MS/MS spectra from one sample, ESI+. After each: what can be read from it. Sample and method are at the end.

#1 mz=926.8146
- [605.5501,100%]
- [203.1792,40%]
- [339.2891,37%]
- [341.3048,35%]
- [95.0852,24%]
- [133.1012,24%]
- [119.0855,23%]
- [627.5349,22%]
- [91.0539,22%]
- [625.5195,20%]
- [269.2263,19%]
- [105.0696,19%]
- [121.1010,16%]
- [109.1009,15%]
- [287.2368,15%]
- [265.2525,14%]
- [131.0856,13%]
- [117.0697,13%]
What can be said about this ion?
Lipid: TG 56:5 (C59H104O6, [M+NH4]+). Observed at 28.1 min.
Assigned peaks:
91.0539 = C7H7+
95.0852 = C7H11+
105.0696 = C8H9+
109.1009 = C8H13+
117.0697 = C9H9+
119.0855 = C9H11+
121.1010 = C9H13+
131.0856 = C10H11+
133.1012 = C10H13+
203.1792 = C15H23+
265.2525 = C18H33O+
269.2263 = C20H29+
287.2368 = C20H31O+
339.2891 = C21H39O3+
341.3048 = C21H41O3+
605.5501 = C39H73O4+
625.5195 = C41H69O4+
627.5349 = C41H71O4+

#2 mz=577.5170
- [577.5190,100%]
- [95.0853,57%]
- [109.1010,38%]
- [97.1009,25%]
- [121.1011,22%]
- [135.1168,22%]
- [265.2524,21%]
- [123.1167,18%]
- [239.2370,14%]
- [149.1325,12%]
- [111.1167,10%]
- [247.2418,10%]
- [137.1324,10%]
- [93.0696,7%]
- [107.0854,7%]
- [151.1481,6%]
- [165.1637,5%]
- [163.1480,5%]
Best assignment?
Composition C37H69O4+; not identified further. Class: Glycerolipids. Confidence 1.00. Observed at 28.3 min.
Assigned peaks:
93.0696 = C7H9+
95.0853 = C7H11+
97.1009 = C7H13+
107.0854 = C8H11+
109.1010 = C8H13+
111.1167 = C8H15+
121.1011 = C9H13+
123.1167 = C9H15+
135.1168 = C10H15+
137.1324 = C10H17+
149.1325 = C11H17+
151.1481 = C11H19+
163.1480 = C12H19+
165.1637 = C12H21+
239.2370 = C16H31O+
247.2418 = C18H31+
265.2524 = C18H33O+
577.5190 = precursor

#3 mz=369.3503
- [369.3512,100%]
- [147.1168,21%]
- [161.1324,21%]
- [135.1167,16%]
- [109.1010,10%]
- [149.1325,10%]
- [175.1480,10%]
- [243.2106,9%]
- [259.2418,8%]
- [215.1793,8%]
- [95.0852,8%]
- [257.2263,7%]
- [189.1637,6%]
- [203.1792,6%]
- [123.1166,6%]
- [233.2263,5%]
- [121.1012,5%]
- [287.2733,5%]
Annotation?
Composition C27H45+; not identified further. Confidence 1.00. Observed at 27.9 min.
Assigned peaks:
95.0852 = C7H11+
109.1010 = C8H13+
121.1012 = C9H13+
123.1166 = C9H15+
135.1167 = C10H15+
147.1168 = C11H15+
149.1325 = C11H17+
161.1324 = C12H17+
175.1480 = C13H19+ (loss of C14H26)
189.1637 = C14H21+ (loss of C13H24)
203.1792 = C15H23+ (loss of C12H22)
215.1793 = C16H23+ (loss of C11H22)
233.2263 = C17H29+ (loss of C10H16)
243.2106 = C18H27+ (loss of C9H18)
257.2263 = C19H29+ (loss of C8H16)
259.2418 = C19H31+ (loss of C8H14)
287.2733 = C21H35+ (loss of C6H10)
369.3512 = precursor

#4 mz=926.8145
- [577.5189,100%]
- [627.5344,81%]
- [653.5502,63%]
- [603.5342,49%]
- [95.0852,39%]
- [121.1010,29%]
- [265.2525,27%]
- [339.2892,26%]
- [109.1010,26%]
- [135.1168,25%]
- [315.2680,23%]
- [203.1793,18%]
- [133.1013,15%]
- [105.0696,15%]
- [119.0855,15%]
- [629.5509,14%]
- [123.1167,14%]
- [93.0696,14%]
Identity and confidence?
triacylglycerol; TG 56:5; C59H104O6; [M+NH4]+. Observed at 27.9 min.
Assigned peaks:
93.0696 = C7H9+
95.0852 = C7H11+
105.0696 = C8H9+
109.1010 = C8H13+
119.0855 = C9H11+
121.1010 = C9H13+
123.1167 = C9H15+
133.1013 = C10H13+
135.1168 = C10H15+
203.1793 = C15H23+
265.2525 = C18H33O+
315.2680 = C22H35O+
339.2892 = C21H39O3+
577.5189 = C37H69O4+
603.5342 = C39H71O4+
627.5344 = C41H71O4+
629.5509 = C41H73O4+
653.5502 = C43H73O4+

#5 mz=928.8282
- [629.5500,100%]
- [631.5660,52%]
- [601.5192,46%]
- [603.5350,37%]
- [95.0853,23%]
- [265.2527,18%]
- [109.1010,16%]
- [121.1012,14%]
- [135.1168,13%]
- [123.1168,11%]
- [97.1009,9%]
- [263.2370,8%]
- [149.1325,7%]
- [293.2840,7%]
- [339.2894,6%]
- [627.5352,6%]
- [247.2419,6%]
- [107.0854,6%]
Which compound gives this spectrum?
triacylglycerol; TG 56:4; C59H106O6; [M+NH4]+. Observed at 28.2 min.
Assigned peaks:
95.0853 = C7H11+
97.1009 = C7H13+
107.0854 = C8H11+
109.1010 = C8H13+
121.1012 = C9H13+
123.1168 = C9H15+
135.1168 = C10H15+
149.1325 = C11H17+
247.2419 = C18H31+
263.2370 = C18H31O+
265.2527 = C18H33O+
293.2840 = C20H37O+
339.2894 = C21H39O3+
601.5192 = C39H69O4+
603.5350 = C39H71O4+
627.5352 = C41H71O4+
629.5500 = C41H73O4+
631.5660 = C41H75O4+

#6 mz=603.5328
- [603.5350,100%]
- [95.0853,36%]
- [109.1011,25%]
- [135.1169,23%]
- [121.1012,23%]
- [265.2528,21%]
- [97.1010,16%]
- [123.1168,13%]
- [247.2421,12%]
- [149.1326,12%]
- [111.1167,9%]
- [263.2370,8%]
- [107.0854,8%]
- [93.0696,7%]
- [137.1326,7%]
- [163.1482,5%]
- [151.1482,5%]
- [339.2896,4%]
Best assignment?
Composition C39H71O4+; not identified further. Confidence 1.00. Observed at 28.3 min.
Assigned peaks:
93.0696 = C7H9+
95.0853 = C7H11+
97.1010 = C7H13+
107.0854 = C8H11+
109.1011 = C8H13+
111.1167 = C8H15+
121.1012 = C9H13+
123.1168 = C9H15+
135.1169 = C10H15+
137.1326 = C10H17+
149.1326 = C11H17+
151.1482 = C11H19+
163.1482 = C12H19+
247.2421 = C18H31+
263.2370 = C18H31O+
265.2528 = C18H33O+
339.2896 = C21H39O3+
603.5350 = precursor

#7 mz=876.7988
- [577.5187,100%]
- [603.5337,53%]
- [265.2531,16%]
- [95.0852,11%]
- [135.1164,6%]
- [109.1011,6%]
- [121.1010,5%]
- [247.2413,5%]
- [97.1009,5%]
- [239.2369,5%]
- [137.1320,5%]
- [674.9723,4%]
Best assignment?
[M+NH4]+ of TG 52:2, C55H102O6 (rule-based lipid annotation). Observed at 28.0 min.
Assigned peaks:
95.0852 = C7H11+
97.1009 = C7H13+
109.1011 = C8H13+
121.1010 = C9H13+
135.1164 = C10H15+
137.1320 = C10H17+
239.2369 = C16H31O+
247.2413 = C18H31+
265.2531 = C18H33O+
577.5187 = C37H69O4+
603.5337 = C39H71O4+

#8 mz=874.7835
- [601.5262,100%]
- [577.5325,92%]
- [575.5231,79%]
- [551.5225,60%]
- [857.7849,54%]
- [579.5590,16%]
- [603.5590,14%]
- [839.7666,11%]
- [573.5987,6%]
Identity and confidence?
Composition C55H104NO6+; not identified further. Class: Glycerolipids. Confidence 0.96. Observed at 28.0 min.
Assigned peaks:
573.5987 = C40H77O+
575.5231 = C34H71O6+
603.5590 = C39H73NO3+•
857.7849 = C55H103NO5+•

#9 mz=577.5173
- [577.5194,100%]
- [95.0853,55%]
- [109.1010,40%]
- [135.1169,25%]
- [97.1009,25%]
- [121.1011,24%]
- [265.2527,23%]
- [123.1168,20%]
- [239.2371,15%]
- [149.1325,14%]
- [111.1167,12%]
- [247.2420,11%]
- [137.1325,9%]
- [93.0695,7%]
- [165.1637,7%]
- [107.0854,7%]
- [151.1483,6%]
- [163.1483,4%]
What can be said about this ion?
Composition C37H69O4+; not identified further. Confidence 1.00. Observed at 28.1 min.
Assigned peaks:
93.0695 = C7H9+
95.0853 = C7H11+
97.1009 = C7H13+
107.0854 = C8H11+
109.1010 = C8H13+
111.1167 = C8H15+
121.1011 = C9H13+
123.1168 = C9H15+
135.1169 = C10H15+
137.1325 = C10H17+
149.1325 = C11H17+
151.1483 = C11H19+
163.1483 = C12H19+
165.1637 = C12H21+
239.2371 = C16H31O+
247.2420 = C18H31+
265.2527 = C18H33O+
577.5194 = precursor

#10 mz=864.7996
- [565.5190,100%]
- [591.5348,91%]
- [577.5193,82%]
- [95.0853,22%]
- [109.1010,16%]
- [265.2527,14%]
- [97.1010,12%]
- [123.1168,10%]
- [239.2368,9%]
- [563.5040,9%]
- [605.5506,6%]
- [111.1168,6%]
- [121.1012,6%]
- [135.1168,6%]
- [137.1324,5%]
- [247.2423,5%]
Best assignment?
Level 3: TG 51:1 | C54H102O6 | [M+NH4]+. Observed at 28.3 min.
Assigned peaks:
95.0853 = C7H11+
97.1010 = C7H13+
109.1010 = C8H13+
111.1168 = C8H15+
121.1012 = C9H13+
123.1168 = C9H15+
135.1168 = C10H15+
137.1324 = C10H17+
239.2368 = C16H31O+
247.2423 = C18H31+
265.2527 = C18H33O+
563.5040 = C36H67O4+
565.5190 = C36H69O4+
577.5193 = C37H69O4+
591.5348 = C38H71O4+
605.5506 = C39H73O4+

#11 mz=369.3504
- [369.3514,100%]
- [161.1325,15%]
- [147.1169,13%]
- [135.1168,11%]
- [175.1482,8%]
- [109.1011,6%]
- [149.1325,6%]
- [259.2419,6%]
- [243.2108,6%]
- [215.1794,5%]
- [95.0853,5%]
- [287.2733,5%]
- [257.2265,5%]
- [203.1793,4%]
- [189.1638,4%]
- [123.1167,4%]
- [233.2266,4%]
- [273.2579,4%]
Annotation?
Composition C27H45+; not identified further. Class: Steroids and steroid derivatives. Confidence 1.00. Observed at 28.0 min.
Assigned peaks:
95.0853 = C7H11+
109.1011 = C8H13+
123.1167 = C9H15+
135.1168 = C10H15+
147.1169 = C11H15+
149.1325 = C11H17+
161.1325 = C12H17+
175.1482 = C13H19+ (loss of C14H26)
189.1638 = C14H21+ (loss of C13H24)
203.1793 = C15H23+ (loss of C12H22)
215.1794 = C16H23+ (loss of C11H22)
233.2266 = C17H29+ (loss of C10H16)
243.2108 = C18H27+ (loss of C9H18)
257.2265 = C19H29+ (loss of C8H16)
259.2419 = C19H31+ (loss of C8H14)
273.2579 = C20H33+ (loss of C7H12)
287.2733 = C21H35+ (loss of C6H10)
369.3514 = precursor

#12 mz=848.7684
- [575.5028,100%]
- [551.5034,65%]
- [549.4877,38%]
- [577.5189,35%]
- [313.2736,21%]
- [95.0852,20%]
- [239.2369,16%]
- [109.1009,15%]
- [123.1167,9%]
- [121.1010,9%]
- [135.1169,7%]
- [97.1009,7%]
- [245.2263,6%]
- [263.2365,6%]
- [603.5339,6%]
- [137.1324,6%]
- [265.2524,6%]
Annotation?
Lipid: TG 50:2 (C53H98O6, [M+NH4]+). Observed at 27.9 min.
Assigned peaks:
95.0852 = C7H11+
97.1009 = C7H13+
109.1009 = C8H13+
121.1010 = C9H13+
123.1167 = C9H15+
135.1169 = C10H15+
137.1324 = C10H17+
239.2369 = C16H31O+
245.2263 = C18H29+
263.2365 = C18H31O+
265.2524 = C18H33O+
313.2736 = C19H37O3+
549.4877 = C35H65O4+
551.5034 = C35H67O4+
575.5028 = C37H67O4+
577.5189 = C37H69O4+
603.5339 = C39H71O4+

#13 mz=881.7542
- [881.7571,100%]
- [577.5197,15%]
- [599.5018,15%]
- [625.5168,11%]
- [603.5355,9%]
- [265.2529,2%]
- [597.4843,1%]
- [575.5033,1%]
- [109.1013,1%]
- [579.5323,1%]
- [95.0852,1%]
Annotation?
C55H102NaO6+; most likely C55H102O6 as [M+Na]+. No structure assigned. Confidence 0.93. Observed at 28.2 min.
Assigned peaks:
95.0852 = C7H11+
109.1013 = C8H13+
265.2529 = C18H33O+
575.5033 = C37H67O4+
577.5197 = C37H69O4+
597.4843 = C37H66NaO4+
603.5355 = C39H71O4+
625.5168 = C39H70NaO4+
881.7571 = precursor

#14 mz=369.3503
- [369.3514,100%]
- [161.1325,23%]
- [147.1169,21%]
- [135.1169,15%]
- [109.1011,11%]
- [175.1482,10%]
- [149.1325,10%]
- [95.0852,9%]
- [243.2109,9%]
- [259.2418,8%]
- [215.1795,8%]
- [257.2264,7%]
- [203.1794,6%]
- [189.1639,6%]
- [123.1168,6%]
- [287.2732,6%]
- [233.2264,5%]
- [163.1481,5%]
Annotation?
Composition C27H45+; not identified further. Confidence 1.00. Observed at 28.2 min.
Assigned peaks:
95.0852 = C7H11+
109.1011 = C8H13+
123.1168 = C9H15+
135.1169 = C10H15+
147.1169 = C11H15+
149.1325 = C11H17+
161.1325 = C12H17+
163.1481 = C12H19+
175.1482 = C13H19+ (loss of C14H26)
189.1639 = C14H21+ (loss of C13H24)
203.1794 = C15H23+ (loss of C12H22)
215.1795 = C16H23+ (loss of C11H22)
233.2264 = C17H29+ (loss of C10H16)
243.2109 = C18H27+ (loss of C9H18)
257.2264 = C19H29+ (loss of C8H16)
259.2418 = C19H31+ (loss of C8H14)
287.2732 = C21H35+ (loss of C6H10)
369.3514 = precursor

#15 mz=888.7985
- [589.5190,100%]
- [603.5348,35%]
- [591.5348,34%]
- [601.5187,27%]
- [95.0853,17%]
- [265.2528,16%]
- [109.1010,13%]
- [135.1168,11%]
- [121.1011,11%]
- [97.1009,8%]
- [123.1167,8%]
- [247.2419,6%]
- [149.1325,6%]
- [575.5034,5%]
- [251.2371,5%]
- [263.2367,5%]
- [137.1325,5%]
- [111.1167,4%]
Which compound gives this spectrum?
[M+NH4]+ of TG 53:3, C56H102O6 (rule-based lipid annotation). Observed at 27.9 min.
Assigned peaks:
95.0853 = C7H11+
97.1009 = C7H13+
109.1010 = C8H13+
111.1167 = C8H15+
121.1011 = C9H13+
123.1167 = C9H15+
135.1168 = C10H15+
137.1325 = C10H17+
149.1325 = C11H17+
247.2419 = C18H31+
251.2371 = C17H31O+
263.2367 = C18H31O+
265.2528 = C18H33O+
575.5034 = C37H67O4+
589.5190 = C38H69O4+
591.5348 = C38H71O4+
601.5187 = C39H69O4+
603.5348 = C39H71O4+

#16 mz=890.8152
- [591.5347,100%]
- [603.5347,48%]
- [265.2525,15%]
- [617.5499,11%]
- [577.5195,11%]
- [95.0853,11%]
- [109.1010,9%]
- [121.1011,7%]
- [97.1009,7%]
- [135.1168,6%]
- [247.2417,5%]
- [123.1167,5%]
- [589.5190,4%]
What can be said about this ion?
triacylglycerol; TG 53:2; C56H104O6; [M+NH4]+. Observed at 28.3 min.
Assigned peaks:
95.0853 = C7H11+
97.1009 = C7H13+
109.1010 = C8H13+
121.1011 = C9H13+
123.1167 = C9H15+
135.1168 = C10H15+
247.2417 = C18H31+
265.2525 = C18H33O+
577.5195 = C37H69O4+
589.5190 = C38H69O4+
591.5347 = C38H71O4+
603.5347 = C39H71O4+
617.5499 = C40H73O4+

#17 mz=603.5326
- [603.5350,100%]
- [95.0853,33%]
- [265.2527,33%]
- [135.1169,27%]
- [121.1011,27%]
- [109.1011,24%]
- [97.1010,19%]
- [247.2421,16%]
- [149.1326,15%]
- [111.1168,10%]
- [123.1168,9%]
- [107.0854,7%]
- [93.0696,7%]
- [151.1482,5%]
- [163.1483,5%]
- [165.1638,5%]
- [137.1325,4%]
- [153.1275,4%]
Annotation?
Composition C39H71O4+; not identified further. Confidence 1.00. Observed at 28.1 min.
Assigned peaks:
93.0696 = C7H9+
95.0853 = C7H11+
97.1010 = C7H13+
107.0854 = C8H11+
109.1011 = C8H13+
111.1168 = C8H15+
121.1011 = C9H13+
123.1168 = C9H15+
135.1169 = C10H15+
137.1325 = C10H17+
149.1326 = C11H17+
151.1482 = C11H19+
153.1275 = C10H17O+
163.1483 = C12H19+
165.1638 = C12H21+
247.2421 = C18H31+
265.2527 = C18H33O+
603.5350 = precursor

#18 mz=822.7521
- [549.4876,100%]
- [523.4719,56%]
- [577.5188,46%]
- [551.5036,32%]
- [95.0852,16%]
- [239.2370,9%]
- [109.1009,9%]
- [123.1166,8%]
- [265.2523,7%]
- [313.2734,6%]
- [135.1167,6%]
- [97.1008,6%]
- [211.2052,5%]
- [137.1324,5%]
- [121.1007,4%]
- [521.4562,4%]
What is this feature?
triacylglycerol; TG 48:1; C51H96O6; [M+NH4]+. Observed at 27.8 min.
Assigned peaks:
95.0852 = C7H11+
97.1008 = C7H13+
109.1009 = C8H13+
121.1007 = C9H13+
123.1166 = C9H15+
135.1167 = C10H15+
137.1324 = C10H17+
211.2052 = C14H27O+
239.2370 = C16H31O+
265.2523 = C18H33O+
313.2734 = C19H37O3+
521.4562 = C33H61O4+
523.4719 = C33H63O4+
549.4876 = C35H65O4+
551.5036 = C35H67O4+
577.5188 = C37H69O4+

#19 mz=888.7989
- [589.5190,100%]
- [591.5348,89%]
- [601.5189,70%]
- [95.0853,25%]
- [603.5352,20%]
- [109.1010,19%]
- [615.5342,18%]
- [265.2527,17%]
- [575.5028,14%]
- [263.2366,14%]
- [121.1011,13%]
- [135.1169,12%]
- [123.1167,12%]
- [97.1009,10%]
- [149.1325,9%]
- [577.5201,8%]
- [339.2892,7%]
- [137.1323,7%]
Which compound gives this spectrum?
Lipid: TG 53:3 (C56H102O6, [M+NH4]+). Observed at 28.1 min.
Assigned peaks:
95.0853 = C7H11+
97.1009 = C7H13+
109.1010 = C8H13+
121.1011 = C9H13+
123.1167 = C9H15+
135.1169 = C10H15+
137.1323 = C10H17+
149.1325 = C11H17+
263.2366 = C18H31O+
265.2527 = C18H33O+
339.2892 = C21H39O3+
575.5028 = C37H67O4+
577.5201 = C37H69O4+
589.5190 = C38H69O4+
591.5348 = C38H71O4+
601.5189 = C39H69O4+
603.5352 = C39H71O4+
615.5342 = C40H71O4+

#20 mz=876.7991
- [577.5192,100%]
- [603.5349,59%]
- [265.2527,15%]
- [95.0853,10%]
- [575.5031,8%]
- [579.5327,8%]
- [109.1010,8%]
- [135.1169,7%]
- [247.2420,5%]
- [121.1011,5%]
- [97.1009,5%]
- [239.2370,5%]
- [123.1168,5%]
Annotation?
triacylglycerol; TG 52:2; C55H102O6; [M+NH4]+. Sum composition; the individual chains are not resolved. Observed at 28.2 min.
Assigned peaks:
95.0853 = C7H11+
97.1009 = C7H13+
109.1010 = C8H13+
121.1011 = C9H13+
123.1168 = C9H15+
135.1169 = C10H15+
239.2370 = C16H31O+
247.2420 = C18H31+
265.2527 = C18H33O+
575.5031 = C37H67O4+
577.5192 = C37H69O4+
579.5327 = C37H71O4+
603.5349 = C39H71O4+

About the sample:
Mass spectrometer: LTQ Velos ETD
Study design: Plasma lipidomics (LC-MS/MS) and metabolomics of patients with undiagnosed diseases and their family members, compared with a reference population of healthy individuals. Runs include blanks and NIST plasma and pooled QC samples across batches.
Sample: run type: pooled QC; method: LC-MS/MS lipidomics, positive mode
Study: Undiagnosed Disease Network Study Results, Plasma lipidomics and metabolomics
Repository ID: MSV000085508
